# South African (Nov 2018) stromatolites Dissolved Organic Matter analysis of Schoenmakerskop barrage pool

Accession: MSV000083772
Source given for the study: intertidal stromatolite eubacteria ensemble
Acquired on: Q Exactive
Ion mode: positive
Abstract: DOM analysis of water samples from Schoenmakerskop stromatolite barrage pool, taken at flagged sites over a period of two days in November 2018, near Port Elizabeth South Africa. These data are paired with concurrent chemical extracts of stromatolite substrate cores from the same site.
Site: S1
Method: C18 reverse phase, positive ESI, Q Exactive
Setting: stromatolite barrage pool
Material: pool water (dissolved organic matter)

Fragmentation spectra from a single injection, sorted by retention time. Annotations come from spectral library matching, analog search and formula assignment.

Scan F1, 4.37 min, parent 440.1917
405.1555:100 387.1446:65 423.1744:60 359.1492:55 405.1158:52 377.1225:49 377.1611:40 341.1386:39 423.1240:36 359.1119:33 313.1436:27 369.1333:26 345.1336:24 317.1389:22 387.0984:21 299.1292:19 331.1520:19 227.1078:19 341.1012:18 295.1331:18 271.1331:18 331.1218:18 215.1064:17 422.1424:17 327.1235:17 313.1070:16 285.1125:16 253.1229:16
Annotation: C21H30NO9+; most likely C21H26O9 as [M+NH4]+. No structure assigned. (p = 0.93).
Fragment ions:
215.1064: C14H15O2+
271.1331: C17H19O3+
295.1331: C19H19O3+
313.1070: C18H17O5+
313.1436: C19H21O4+
317.1389: C18H21O5+
327.1235: C19H19O5+
341.1012: C19H17O6+
341.1386: C20H21O5+
345.1336: C19H21O6+
359.1119: C19H19O7+
359.1492: C20H23O6+
369.1333: C21H21O6+
377.1225: C19H21O8+
387.1446: C21H23O7+
405.1555: C21H25O8+

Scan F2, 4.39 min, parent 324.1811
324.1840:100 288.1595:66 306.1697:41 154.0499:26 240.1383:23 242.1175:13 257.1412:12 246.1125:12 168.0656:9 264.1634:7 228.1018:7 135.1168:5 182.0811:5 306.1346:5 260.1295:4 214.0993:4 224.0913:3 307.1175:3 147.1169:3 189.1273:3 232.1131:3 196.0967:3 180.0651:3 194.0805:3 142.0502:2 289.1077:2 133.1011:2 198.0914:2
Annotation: Unassigned.

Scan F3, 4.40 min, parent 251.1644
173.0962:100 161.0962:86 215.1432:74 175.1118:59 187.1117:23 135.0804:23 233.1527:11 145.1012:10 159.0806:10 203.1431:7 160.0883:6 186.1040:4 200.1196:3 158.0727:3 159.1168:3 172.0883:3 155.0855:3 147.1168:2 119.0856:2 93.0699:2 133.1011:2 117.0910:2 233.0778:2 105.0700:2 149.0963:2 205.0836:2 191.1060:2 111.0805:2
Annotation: The ion is C15H23O3+. (p = 1.00).
Fragment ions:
135.0804: C9H11O+
145.1012: C11H13+
161.0962: C11H13O+
173.0962: C12H13O+
175.1118: C12H15O+
187.1117: C13H15O+
203.1431: C14H19O+
215.1432: C15H19O+
233.1527: C15H21O2+

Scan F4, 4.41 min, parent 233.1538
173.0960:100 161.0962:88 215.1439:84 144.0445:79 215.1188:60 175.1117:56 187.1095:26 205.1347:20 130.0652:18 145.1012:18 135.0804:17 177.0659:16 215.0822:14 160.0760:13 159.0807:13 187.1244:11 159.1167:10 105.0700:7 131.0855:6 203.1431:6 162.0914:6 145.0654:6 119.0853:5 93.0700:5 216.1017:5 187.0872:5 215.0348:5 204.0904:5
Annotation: The ion is C15H21O2+. (p = 1.00).
Fragment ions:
93.0700: C7H9+
105.0700: C8H9+
119.0853: C9H11+
131.0855: C10H11+
135.0804: C9H11O+
145.0654: C10H9O+
145.1012: C11H13+
159.0807: C11H11O+
159.1167: C12H15+
161.0962: C11H13O+
173.0960: C12H13O+
175.1117: C12H15O+
203.1431: C14H19O+
215.1439: C15H19O+

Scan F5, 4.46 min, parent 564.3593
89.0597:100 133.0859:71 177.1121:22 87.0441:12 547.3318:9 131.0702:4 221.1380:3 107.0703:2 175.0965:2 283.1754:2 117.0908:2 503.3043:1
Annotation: [M+NH4]+ of dodecaethylene glycol (C24H50O13); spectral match. C(COCCOCCOCCOCCOCCOCCOCCOCCO)OCCOCCOCCO.
Fragment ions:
87.0441: C4H7O2+
89.0597: C4H9O2+ (piece *CCOCCO)
117.0908: C6H13O2+
131.0702: C6H11O3+
133.0859: C6H13O3+ (piece *CCOCCOCCO)
175.0965: C8H15O4+
177.1121: C8H17O4+ (piece *CCOCCOCCOCCO)
221.1380: C10H21O5+ (piece *CCOCCOCCOCCOCCO)
547.3318: C24H51O13+

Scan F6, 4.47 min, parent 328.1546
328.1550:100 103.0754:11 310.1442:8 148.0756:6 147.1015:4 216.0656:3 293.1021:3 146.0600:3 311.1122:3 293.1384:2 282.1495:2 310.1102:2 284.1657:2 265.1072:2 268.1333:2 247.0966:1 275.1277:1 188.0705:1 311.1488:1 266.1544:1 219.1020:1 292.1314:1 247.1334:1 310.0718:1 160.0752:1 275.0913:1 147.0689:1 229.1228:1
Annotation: The ion is C19H22NO4+. (p = 0.99).
Fragment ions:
103.0754: C5H11O2+
146.0600: C9H8NO+
147.1015: C7H15O3+
148.0756: C9H10NO+
160.0752: C10H10NO+
188.0705: C11H10NO2+
216.0656: C12H10NO3+
219.1020: C13H15O3+
229.1228: C15H17O2+
247.0966: C14H15O4+
247.1334: C15H19O3+
266.1544: C18H20NO+
268.1333: C17H18NO2+
275.1277: C16H19O4+
282.1495: C18H20NO2+
310.1442: C19H20NO3+
328.1550: C19H22NO4+ (precursor)

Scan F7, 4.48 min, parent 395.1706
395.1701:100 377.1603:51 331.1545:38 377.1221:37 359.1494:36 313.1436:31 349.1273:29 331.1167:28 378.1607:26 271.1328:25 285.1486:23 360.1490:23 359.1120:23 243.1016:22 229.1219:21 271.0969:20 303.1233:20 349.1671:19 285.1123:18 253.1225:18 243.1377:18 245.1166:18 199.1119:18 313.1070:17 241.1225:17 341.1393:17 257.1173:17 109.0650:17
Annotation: C20H27O8+; most likely C20H26O8 as [M+H]+. No structure assigned. (p = 0.94).
Fragment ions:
109.0650: C7H9O+
199.1119: C14H15O+
229.1219: C15H17O2+
241.1225: C16H17O2+
243.1016: C15H15O3+
243.1377: C16H19O2+
245.1166: C15H17O3+
253.1225: C17H17O2+
257.1173: C16H17O3+
271.1328: C17H19O3+
285.1123: C17H17O4+
285.1486: C18H21O3+
303.1233: C17H19O5+
313.1070: C18H17O5+
313.1436: C19H21O4+
331.1167: C18H19O6+
331.1545: C19H23O5+
341.1393: C20H21O5+
349.1273: C18H21O7+
359.1494: C20H23O6+
377.1603: C20H25O7+
395.1701: C20H27O8+ (precursor)

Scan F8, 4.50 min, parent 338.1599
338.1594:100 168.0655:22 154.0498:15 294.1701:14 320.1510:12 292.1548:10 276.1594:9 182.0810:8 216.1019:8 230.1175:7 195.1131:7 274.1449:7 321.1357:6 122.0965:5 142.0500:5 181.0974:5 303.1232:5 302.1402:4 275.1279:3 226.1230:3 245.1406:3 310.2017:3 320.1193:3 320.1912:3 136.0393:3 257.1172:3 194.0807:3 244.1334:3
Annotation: C17H24NO6+; most likely C17H23NO6 as [M+H]+. No structure assigned. (p = 0.76).
Fragment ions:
122.0965: C8H12N+
136.0393: C7H6NO2+
142.0500: C6H8NO3+
154.0498: C7H8NO3+
168.0655: C8H10NO3+
182.0810: C9H12NO3+
194.0807: C10H12NO3+
216.1019: C13H14NO2+
226.1230: C15H16NO+
230.1175: C14H16NO2+
244.1334: C15H18NO2+
245.1406: C15H19NO2+•
257.1172: C16H17O3+
275.1279: C16H19O4+
276.1594: C16H22NO3+
292.1548: C16H22NO4+
294.1701: C16H24NO4+
303.1232: C17H19O5+
338.1594: C17H24NO6+ (precursor)

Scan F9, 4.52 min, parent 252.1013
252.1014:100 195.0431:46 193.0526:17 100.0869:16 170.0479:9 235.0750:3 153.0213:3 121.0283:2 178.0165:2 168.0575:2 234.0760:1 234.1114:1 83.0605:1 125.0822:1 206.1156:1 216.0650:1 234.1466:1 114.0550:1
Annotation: Tentative: Cycloguanil (C11H14ClN5, [M+H]+), CC1(C)N=C(N)N=C(N)N1c1ccc(Cl)cc1, or a close isomer.
Fragment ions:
83.0605: C4H7N2+
100.0869: C4H10N3+
125.0822: C5H9N4+
153.0213: C7H6ClN2+
168.0575: C9H11ClN+
170.0479: C7H9ClN3+
178.0165: C8H5ClN3+
193.0526: C10H10ClN2+
195.0431: C8H8ClN4+
235.0750: C11H12ClN4+
252.1014: C11H15ClN5+ (precursor)

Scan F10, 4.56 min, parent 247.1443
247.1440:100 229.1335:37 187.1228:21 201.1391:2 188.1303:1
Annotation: The ion is C14H19N2O2+. (p = 1.00).
Fragment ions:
187.1228: C12H15N2+
201.1391: C13H17N2+
229.1335: C14H17N2O+
247.1440: C14H19N2O2+ (precursor)

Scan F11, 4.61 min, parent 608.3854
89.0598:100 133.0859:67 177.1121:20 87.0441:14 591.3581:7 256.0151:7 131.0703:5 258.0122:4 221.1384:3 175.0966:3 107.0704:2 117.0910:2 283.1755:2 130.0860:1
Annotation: Tentative: HO-PEG13-OH (C26H54O14, [M+NH4]+), OCCOCCOCCOCCOCCOCCOCCOCCOCCOCCOCCOCCOCCO, or a close isomer.
Fragment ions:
87.0441: C4H7O2+
89.0598: C4H9O2+
117.0910: C6H13O2+
133.0859: C6H13O3+
177.1121: C8H17O4+
221.1384: C10H21O5+

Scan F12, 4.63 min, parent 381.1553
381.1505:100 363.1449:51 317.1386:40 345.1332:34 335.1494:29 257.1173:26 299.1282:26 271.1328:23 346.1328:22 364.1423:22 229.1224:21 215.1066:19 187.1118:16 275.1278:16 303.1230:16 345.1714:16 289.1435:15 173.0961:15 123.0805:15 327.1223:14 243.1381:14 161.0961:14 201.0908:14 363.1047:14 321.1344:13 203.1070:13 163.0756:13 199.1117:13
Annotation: No annotation.
